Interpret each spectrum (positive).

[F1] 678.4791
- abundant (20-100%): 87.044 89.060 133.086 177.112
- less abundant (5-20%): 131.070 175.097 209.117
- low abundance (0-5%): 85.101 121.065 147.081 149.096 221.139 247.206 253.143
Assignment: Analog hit: Nonoxynol-9 | CCCCCCCCCc1ccc(OCCOCCOCCOCCOCCOCCOCCOCCOCCO)cc1 | [M+NH4]+ | delta +44.0262 | +C2H4O. So [M+NH4]+ of C35H64O11. The formula is firmer than the structure. Eluted at 622 s.
Assigned peaks: 253.143 C14H21O4+; 247.206 C17H27O+; 221.139 C10H21O5+; 209.117 C12H17O3+; 177.112 C8H17O4+; 175.097 C8H15O4+; 149.096 C10H13O+; 147.081 C10H11O+; 133.086 C6H13O3+; 131.070 C6H11O3+; 121.065 C8H9O+; 89.060 C4H9O2+; 87.044 C4H7O2+; 85.101 C6H13+

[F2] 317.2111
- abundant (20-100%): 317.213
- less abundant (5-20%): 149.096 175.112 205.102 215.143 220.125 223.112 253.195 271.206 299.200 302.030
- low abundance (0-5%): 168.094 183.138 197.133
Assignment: Composition C20H29O3+; not identified further. Eluted at 622 s.
Assigned peaks: 317.213 C20H29O3+ precursor; 299.200 C20H27O2+ (H2O lost); 271.206 C19H27O+ (CH2O2 lost); 253.195 C19H25+ (CH2O2 + H2O lost); 220.125 C17H16+•; 215.143 C15H19O+; 197.133 C15H17+; 183.138 C11H19O2+; 175.112 C12H15O+; 168.094 C13H12+•; 149.096 C10H13O+

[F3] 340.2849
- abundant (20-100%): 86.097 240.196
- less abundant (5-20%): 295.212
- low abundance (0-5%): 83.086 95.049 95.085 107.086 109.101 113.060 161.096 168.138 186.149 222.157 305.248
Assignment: Composition C20H38NO3+; not identified further. Eluted at 624 s.
Assigned peaks: 240.196 C14H26NO2+; 113.060 C6H9O2+; 95.085 C7H11+; 95.049 C6H7O+; 86.097 C5H12N+

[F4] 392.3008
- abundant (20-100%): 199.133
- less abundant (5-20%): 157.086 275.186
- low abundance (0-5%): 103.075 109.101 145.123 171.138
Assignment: C20H42NO6+; most likely C20H38O6 as [M+NH4]+. No structure assigned. Eluted at 629 s.
Assigned peaks: 275.186 C14H27O5+; 199.133 C11H19O3+; 157.086 C8H13O3+; 109.101 C8H13+; 103.075 C5H11O2+

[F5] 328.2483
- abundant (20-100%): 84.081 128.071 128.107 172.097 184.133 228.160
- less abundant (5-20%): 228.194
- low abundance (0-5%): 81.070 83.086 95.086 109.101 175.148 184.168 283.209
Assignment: Composition C18H34NO4+; not identified further. Eluted at 637 s.
Assigned peaks: 228.160 C12H22NO3+; 184.133 C10H18NO2+; 172.097 C8H14NO3+; 128.107 C7H14NO+; 128.071 C6H10NO2+; 84.081 C5H10N+

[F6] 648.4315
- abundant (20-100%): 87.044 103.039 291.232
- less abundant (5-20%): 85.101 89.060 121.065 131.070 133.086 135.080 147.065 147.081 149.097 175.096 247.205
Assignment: Level 3: related to the [M+NH4]+ ion of Nonoxynol-9, CCCCCCCCCc1ccc(OCCOCCOCCOCCOCCOCCOCCOCCOCCO)cc1, with +O -H2 (+13.9793 Da). That gives C33H58O11 ([M+NH4]+). The scaffold is a hypothesis. Eluted at 643 s.
Assigned peaks: 291.232 C19H31O2+; 247.205 C17H27O+; 175.096 C8H15O4+; 149.097 C10H13O+; 147.081 C10H11O+; 147.065 C6H11O4+; 135.080 C9H11O+; 133.086 C6H13O3+; 131.070 C6H11O3+; 121.065 C8H9O+; 103.039 C4H7O3+; 89.060 C4H9O2+; 87.044 C4H7O2+; 85.101 C6H13+

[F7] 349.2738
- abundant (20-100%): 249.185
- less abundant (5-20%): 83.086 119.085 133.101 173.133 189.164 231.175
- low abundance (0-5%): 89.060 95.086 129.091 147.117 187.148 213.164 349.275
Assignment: Composition C22H37O3+; not identified further. Eluted at 650 s.
Assigned peaks: 349.275 C22H37O3+ precursor; 249.185 C16H25O2+; 231.175 C16H23O+; 189.164 C14H21+; 187.148 C14H19+; 173.133 C13H17+; 133.101 C10H13+; 119.085 C9H11+; 83.086 C6H11+

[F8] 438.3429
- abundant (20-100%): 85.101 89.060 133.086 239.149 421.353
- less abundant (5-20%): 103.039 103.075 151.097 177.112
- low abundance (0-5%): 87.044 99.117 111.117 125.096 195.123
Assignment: C22H48NO7+; most likely C22H44O7 as [M+NH4]+. No structure assigned. Eluted at 655 s.
Structure candidates for C22H44O7 [M+NH4]+, most likely first: 30% 3,6,9,12,15-Pentaoxaheptacosanoicacid, CCCCCCCCCCCCOCCOCCOCCOCCOCC(=O)O; 3% CCCCCCCCCCCCOC(=O)COCCOCCOCCOCCO (in silico); 67% other
Assigned peaks: 239.149 C10H23O6+; 195.123 C8H19O5+; 177.112 C8H17O4+; 151.097 C6H15O4+; 133.086 C6H13O3+; 111.117 C8H15+; 103.075 C5H11O2+; 103.039 C4H7O3+; 89.060 C4H9O2+; 85.101 C6H13+

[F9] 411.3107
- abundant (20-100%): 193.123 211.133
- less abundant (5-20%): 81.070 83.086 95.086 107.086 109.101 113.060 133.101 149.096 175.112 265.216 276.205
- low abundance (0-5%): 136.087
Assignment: C24H43O5+; most likely C24H42O5 as [M+H]+. No structure assigned. Eluted at 661 s.
Assigned peaks: 265.216 C17H29O2+; 211.133 C12H19O3+; 193.123 C12H17O2+; 175.112 C12H15O+; 149.096 C10H13O+; 133.101 C10H13+; 113.060 C6H9O2+; 109.101 C8H13+; 107.086 C8H11+; 95.086 C7H11+; 83.086 C6H11+; 81.070 C6H9+

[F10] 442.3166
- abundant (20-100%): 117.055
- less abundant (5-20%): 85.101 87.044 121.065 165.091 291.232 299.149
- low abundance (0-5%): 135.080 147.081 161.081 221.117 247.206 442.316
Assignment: Composition C24H44NO6+; not identified further. Class: Phenol ethers. Eluted at 662 s.
Assigned peaks: 442.316 C24H44NO6+ precursor; 299.149 C15H23O6+; 291.232 C19H31O2+; 247.206 C17H27O+; 165.091 C10H13O2+; 121.065 C8H9O+; 117.055 C5H9O3+; 87.044 C4H7O2+; 85.101 C6H13+

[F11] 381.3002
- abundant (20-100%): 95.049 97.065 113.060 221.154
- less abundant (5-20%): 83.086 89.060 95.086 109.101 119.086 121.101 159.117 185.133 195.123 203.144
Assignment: Tentative composition C23H41O4+. Eluted at 663 s.
Assigned peaks: 221.154 C14H21O2+; 203.144 C14H19O+; 185.133 C14H17+; 159.117 C12H15+; 121.101 C9H13+; 119.086 C9H11+; 113.060 C6H9O2+; 109.101 C8H13+; 97.065 C6H9O+; 95.086 C7H11+; 95.049 C6H7O+; 83.086 C6H11+

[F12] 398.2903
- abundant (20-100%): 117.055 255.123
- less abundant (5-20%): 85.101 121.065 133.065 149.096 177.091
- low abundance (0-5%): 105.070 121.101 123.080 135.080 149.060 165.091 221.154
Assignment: Composition C22H40NO5+; not identified further. Eluted at 665 s.
Assigned peaks: 255.123 C13H19O5+; 177.091 C11H13O2+; 149.096 C10H13O+; 133.065 C9H9O+; 121.065 C8H9O+; 117.055 C5H9O3+; 85.101 C6H13+

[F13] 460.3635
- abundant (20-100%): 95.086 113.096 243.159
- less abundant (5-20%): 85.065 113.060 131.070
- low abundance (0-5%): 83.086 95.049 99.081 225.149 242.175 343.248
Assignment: Composition C25H50NO6+; not identified further. Eluted at 669 s.
Assigned peaks: 243.159 C13H23O4+; 225.149 C13H21O3+; 131.070 C6H11O3+; 113.096 C7H13O+; 113.060 C6H9O2+; 95.086 C7H11+; 95.049 C6H7O+; 85.065 C5H9O+

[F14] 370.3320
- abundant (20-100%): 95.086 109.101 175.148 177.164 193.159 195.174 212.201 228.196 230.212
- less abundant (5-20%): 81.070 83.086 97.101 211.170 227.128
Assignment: Tentative composition C22H44NO3+. Eluted at 671 s.
Assigned peaks: 230.212 C13H28NO2+; 228.196 C13H26NO2+; 212.201 C13H26NO+; 211.170 C13H23O2+; 195.174 C13H23O+; 193.159 C13H21O+; 177.164 C13H21+; 175.148 C13H19+; 109.101 C8H13+; 97.101 C7H13+; 95.086 C7H11+; 83.086 C6H11+; 81.070 C6H9+

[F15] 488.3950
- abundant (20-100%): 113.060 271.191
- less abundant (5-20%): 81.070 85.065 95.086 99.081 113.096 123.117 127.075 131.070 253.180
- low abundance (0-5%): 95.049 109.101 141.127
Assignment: Composition C27H54NO6+; not identified further. Eluted at 688 s.
Assigned peaks: 271.191 C15H27O4+; 253.180 C15H25O3+; 131.070 C6H11O3+; 127.075 C7H11O2+; 123.117 C9H15+; 113.096 C7H13O+; 113.060 C6H9O2+; 109.101 C8H13+; 99.081 C6H11O+; 95.086 C7H11+; 85.065 C5H9O+; 81.070 C6H9+

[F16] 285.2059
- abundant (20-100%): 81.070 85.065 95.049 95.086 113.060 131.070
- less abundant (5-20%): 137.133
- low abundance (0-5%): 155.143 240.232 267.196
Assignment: Composition C16H29O4+; not identified further. Eluted at 701 s.
Assigned peaks: 137.133 C10H17+; 131.070 C6H11O3+; 113.060 C6H9O2+; 95.086 C7H11+; 95.049 C6H7O+; 85.065 C5H9O+; 81.070 C6H9+

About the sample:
Source given for the study: environmental samples
Instrument: Q Exactive
Sample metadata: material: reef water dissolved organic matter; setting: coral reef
Study: Moorea2021 Diel PearlJam Recharge
